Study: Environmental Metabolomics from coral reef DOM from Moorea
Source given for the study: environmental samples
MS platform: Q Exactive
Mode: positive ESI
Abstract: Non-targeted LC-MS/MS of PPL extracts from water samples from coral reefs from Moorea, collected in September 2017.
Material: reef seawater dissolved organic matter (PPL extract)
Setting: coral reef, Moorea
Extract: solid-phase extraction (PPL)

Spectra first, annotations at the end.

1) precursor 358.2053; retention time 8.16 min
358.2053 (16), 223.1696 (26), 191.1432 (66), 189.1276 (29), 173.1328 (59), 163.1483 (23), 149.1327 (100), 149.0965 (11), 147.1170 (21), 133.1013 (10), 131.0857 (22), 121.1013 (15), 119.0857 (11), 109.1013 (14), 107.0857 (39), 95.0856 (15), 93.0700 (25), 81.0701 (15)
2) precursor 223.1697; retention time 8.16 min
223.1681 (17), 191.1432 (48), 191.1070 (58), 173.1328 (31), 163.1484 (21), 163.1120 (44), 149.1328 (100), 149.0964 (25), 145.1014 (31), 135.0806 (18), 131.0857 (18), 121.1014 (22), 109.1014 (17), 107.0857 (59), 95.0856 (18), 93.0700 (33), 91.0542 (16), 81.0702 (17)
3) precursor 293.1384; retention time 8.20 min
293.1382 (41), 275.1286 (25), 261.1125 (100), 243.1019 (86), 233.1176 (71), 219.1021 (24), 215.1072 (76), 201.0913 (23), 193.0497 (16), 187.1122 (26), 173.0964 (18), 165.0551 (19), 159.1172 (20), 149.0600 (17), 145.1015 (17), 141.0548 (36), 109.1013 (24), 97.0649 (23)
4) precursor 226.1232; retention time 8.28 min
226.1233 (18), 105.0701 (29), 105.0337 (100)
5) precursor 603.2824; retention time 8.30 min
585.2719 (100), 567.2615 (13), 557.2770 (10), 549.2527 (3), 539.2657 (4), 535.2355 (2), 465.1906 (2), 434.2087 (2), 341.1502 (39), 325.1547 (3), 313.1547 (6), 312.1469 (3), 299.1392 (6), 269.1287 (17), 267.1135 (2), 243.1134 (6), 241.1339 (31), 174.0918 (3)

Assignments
1 (358.2053): Ion formula probably C18H32NO4S+.
Assigned peaks: 358.2053 precursor; 223.1696 C14H23O2+; 191.1432 C13H19O+; 189.1276 C13H17O+; 173.1328 C13H17+; 163.1483 C12H19+; 149.1327 C11H17+; 149.0965 C10H13O+; 147.1170 C11H15+; 133.1013 C10H13+; 131.0857 C10H11+; 121.1013 C9H13+; 119.0857 C9H11+; 109.1013 C8H13+; 107.0857 C8H11+; 95.0856 C7H11+; 93.0700 C7H9+; 81.0701 C6H9+
2 (223.1697): Composition C14H23O2+; not identified further. Confidence 1.00. May be an in-source fragment of 1.
Assigned peaks: 223.1681 precursor; 191.1432 C13H19O+; 173.1328 C13H17+; 163.1484 C12H19+; 163.1120 C11H15O+; 149.1328 C11H17+; 149.0964 C10H13O+; 145.1014 C11H13+; 135.0806 C9H11O+; 121.1014 C9H13+; 109.1014 C8H13+; 107.0857 C8H11+; 95.0856 C7H11+; 93.0700 C7H9+; 91.0542 C7H7+; 81.0702 C6H9+
3 (293.1384): Composition C16H21O5+; not identified further.
Assigned peaks: 293.1382 precursor; 275.1286 C16H19O4+; 261.1125 C15H17O4+; 243.1019 C15H15O3+; 233.1176 C14H17O3+; 219.1021 C13H15O3+; 215.1072 C14H15O2+; 201.0913 C13H13O2+; 193.0497 C10H9O4+; 187.1122 C13H15O+; 173.0964 C12H13O+; 165.0551 C9H9O3+; 159.1172 C12H15+; 149.0600 C9H9O2+; 145.1015 C11H13+; 141.0548 C7H9O3+; 109.1013 C8H13+; 97.0649 C6H9O+
4 (226.1232): Composition C15H16NO+; not identified further. Likely class: Benzene and substituted derivatives.
Assigned peaks: 226.1233 precursor; 105.0701 C8H9+; 105.0337 C7H5O+
5 (603.2824): Ion C33H39N4O7+, likely [M+H]+ of C33H38N4O7; structure open. Likely class: Tetrapyrroles and derivatives. Confidence 0.97.
Assigned peaks: 585.2719 C33H37N4O6+; 567.2615 C33H35N4O5+; 557.2770 C32H37N4O5+; 341.1502 C19H21N2O4+; 313.1547 C18H21N2O3+; 299.1392 C17H19N2O3+; 269.1287 C16H17N2O2+; 243.1134 C14H15N2O2+; 241.1339 C15H17N2O+
